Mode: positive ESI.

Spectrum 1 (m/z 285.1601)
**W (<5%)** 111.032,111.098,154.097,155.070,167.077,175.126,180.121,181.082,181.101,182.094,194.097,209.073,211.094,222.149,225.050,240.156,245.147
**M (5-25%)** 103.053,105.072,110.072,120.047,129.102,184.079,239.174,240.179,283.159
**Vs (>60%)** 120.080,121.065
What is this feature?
Ion C17H21N2O2+, likely [M+H]+ of C17H20N2O2; structure open. RT = 181 s.
Annotated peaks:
- 194.097 = C14H12N+ (loss of C3H9NO2)
- 181.101 = C14H13+ (loss of C3H8N2O2)
- 129.102 = C6H13N2O+ (loss of C11H8O)
- 121.065 = C8H9O+ (loss of C9H12N2O)
- 120.080 = C8H10N+ (loss of C9H11NO2)
- 103.053 = C8H7+ (loss of C9H14N2O2)

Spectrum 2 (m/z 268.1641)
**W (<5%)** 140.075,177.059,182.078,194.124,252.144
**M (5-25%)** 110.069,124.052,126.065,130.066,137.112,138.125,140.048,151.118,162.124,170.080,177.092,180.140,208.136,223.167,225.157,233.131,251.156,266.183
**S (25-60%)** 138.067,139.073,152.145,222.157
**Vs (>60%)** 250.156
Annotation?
Ion C13H22N3O3+, likely [M+H]+ of C13H21N3O3; structure open. Likely class: Carboxylic acids and derivatives. RT = 195 s.
Annotated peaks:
- 250.156 = C13H20N3O2+ (loss of H2O)
- 180.140 = C11H18NO+ (loss of C2H4N2O2)
- 177.092 = C11H13O2+ (loss of C2H9N3O)
- 170.080 = C8H12NO3+ (loss of C5H10N2)
- 162.124 = C6H16N3O2+ (loss of C7H6O)
- 140.048 = C10H6N+ (loss of C3H16N2O3)
- 126.065 = C5H8N3O+ (loss of C8H14O2)

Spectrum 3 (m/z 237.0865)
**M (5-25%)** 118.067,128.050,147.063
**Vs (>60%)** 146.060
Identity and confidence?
Ion C11H13N2O4+, likely [M+H]+ of C11H12N2O4; structure open. RT = 24 s.
Possible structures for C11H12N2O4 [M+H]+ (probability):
- 3-(3-hydroxy-2-oxo-2,3-dihydro-1H-indol-3-yl)-alanine, NC(CC1(O)C(=O)Nc2ccccc21)C(=O)O (22%)
- Formylkynurenine, NC(CC(=O)c1ccccc1NC=O)C(=O)O (11%)
- something else (67%)
Annotated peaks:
- 146.060 = C9H8NO+ (loss of C2H5NO3)
- 128.050 = C9H6N+ (loss of C2H7NO4)

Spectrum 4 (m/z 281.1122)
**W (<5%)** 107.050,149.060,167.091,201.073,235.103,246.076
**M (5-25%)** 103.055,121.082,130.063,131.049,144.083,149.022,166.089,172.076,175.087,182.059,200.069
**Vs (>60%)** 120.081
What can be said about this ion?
Formula C13H16N2O5, ion [M+H]+. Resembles Asp-Phe (NC(CC(=O)O)C(O)=NC(Cc1ccccc1)C(=O)O) but not peak for peak; possibly an isomer. Belongs to Carboxylic acids and derivatives. RT = 63 s.
Annotated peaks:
- 246.076 = C13H12NO4+ (loss of H2O + NH3)
- 200.069 = C12H10NO2+ (loss of CH7NO3)
- 182.059 = C12H8NO+ (loss of CH9NO4)
- 175.087 = C10H11N2O+ (loss of C3H6O4)
- 172.076 = C11H10NO+ (loss of C2H7NO4)
- 149.060 = C9H9O2+ (loss of C4H8N2O3)
- 131.049 = C9H7O+ (loss of C4H10N2O4)
- 120.081 = C8H10N+ (loss of C5H7NO5)
- 103.055 = C8H7+ (loss of C5H10N2O5)

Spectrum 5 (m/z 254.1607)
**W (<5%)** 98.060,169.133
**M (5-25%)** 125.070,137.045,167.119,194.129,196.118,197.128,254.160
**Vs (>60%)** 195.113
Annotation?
Ion C11H20N5O2+, likely [M+H]+ of C11H19N5O2; structure open. Likely class: Carboxylic acids and derivatives. RT = 27 s.
Possible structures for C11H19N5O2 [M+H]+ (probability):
- Verpacamide A, NC(N)=NCCCC1NC(=O)C2CCCN2C1=O (51%)
- something else (49%)
Annotated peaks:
- 254.160 = C11H20N5O2+ (precursor)
- 197.128 = C10H17N2O2+ (loss of CH3N3)
- 195.113 = C10H15N2O2+ (loss of CH5N3)
- 194.129 = C10H16N3O+ (loss of CH4N2O)
- 169.133 = C9H17N2O+ (loss of C2H3N3O)
- 137.045 = C5H5N4O+ (loss of C6H15NO)
- 125.070 = C6H9N2O+ (loss of C5H11N3O)
- 98.060 = C5H8NO+ (loss of C6H12N4O)

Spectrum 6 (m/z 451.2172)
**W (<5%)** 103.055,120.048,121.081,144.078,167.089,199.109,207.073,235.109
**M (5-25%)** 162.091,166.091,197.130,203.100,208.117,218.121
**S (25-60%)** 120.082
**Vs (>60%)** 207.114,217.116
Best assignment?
Composition C21H31N4O7+; not identified further. Likely class: Polypeptides. RT = 152 s.
Annotated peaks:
- 235.109 = C12H15N2O3+
- 217.116 = C9H17N2O4+
- 207.114 = C11H15N2O2+
- 203.100 = C8H15N2O4+
- 197.130 = C10H17N2O2+
- 162.091 = C10H12NO+
- 120.082 = C8H10N+

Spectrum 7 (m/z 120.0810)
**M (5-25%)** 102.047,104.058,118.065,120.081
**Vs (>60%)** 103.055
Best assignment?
Composition C8H10N+; not identified further. RT = 26 s.
Annotated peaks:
- 120.081 = C8H10N+ (precursor)
- 103.055 = C8H7+ (loss of NH3)

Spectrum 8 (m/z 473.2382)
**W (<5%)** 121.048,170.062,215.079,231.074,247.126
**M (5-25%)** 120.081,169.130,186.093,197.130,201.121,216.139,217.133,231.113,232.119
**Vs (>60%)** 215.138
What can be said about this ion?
Composition C24H33N4O6+; not identified further. RT = 214 s.
Annotated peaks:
- 231.113 = C13H15N2O2+
- 217.133 = C13H17N2O+
- 215.138 = C10H19N2O3+
- 201.121 = C9H17N2O3+
- 197.130 = C10H17N2O2+
- 120.081 = C8H10N+

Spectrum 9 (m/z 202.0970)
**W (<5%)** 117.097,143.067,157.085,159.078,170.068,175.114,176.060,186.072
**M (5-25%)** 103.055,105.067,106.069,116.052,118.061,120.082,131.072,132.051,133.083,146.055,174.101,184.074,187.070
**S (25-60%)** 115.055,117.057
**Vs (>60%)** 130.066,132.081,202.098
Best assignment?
Composition C11H12N3O+; not identified further. RT = 150 s.
Annotated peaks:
- 202.098 = C11H12N3O+ (precursor)
- 174.101 = C10H12N3+ (loss of CO)
- 132.081 = C9H10N+ (loss of C2H2N2O)
- 130.066 = C9H8N+ (loss of C2H4N2O)
- 120.082 = C8H10N+ (loss of C3H2N2O)
- 115.055 = C9H7+ (loss of C2H5N3O)
- 103.055 = C8H7+ (loss of C3H5N3O)

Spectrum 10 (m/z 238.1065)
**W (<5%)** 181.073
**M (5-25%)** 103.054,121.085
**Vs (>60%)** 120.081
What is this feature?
N-lactoyl-phenylalanine, CC(O)C(=O)NC(Cc1ccccc1)C(=O)O; C12H15NO4, [M+H]+. No standard was run. Likely class: Carboxylic acids and derivatives. RT = 183 s.
Possible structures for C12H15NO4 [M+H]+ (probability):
- N-lactoyl-phenylalanine, CC(O)C(=O)NC(Cc1ccccc1)C(=O)O (92%)
- something else (8%)
Annotated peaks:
- 120.081 = C8H10N+ phenylalanine immonium
- 103.054 = C8H7+ (loss of C4H9NO4)

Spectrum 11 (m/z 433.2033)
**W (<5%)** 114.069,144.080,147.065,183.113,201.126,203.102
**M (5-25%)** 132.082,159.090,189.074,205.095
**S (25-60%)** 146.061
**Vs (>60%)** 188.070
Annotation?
Ion C21H29N4O6+, likely [M+H]+ of C21H28N4O6; structure open. RT = 55 s.
Annotated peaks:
- 205.095 = C11H13N2O2+
- 203.102 = C8H15N2O4+
- 188.070 = C11H10NO2+
- 159.090 = C10H11N2+
- 146.061 = C9H8NO+
- 132.082 = C9H10N+

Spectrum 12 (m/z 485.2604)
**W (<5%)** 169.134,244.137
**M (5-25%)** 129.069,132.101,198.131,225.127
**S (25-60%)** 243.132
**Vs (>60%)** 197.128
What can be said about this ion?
Composition C22H37N4O8+; not identified further. RT = 140 s.
Possible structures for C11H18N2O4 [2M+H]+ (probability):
- Pyroglutamylleucine, CC(C)CC(NC(=O)C1CCC(=O)N1)C(=O)O (30%)
- PyroglutamylIsoleucine, CCC(C)C(NC(=O)C1CCC(=O)N1)C(=O)O (8%)
- CC(C)CC1NC(=O)C(CCC(=O)O)NC1=O (3%)
- something else (59%)
Annotated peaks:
- 243.132 = C11H19N2O4+
- 225.127 = C16H17O+
- 197.128 = C10H17N2O2+
- 132.101 = C6H14NO2+
- 129.069 = C10H9+

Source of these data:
Source given for the study: animalia
Acquired on: maXis
Preparation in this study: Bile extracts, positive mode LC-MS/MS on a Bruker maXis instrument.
Method: positive mode LC-MS/MS, maXis
Material: bile
Study: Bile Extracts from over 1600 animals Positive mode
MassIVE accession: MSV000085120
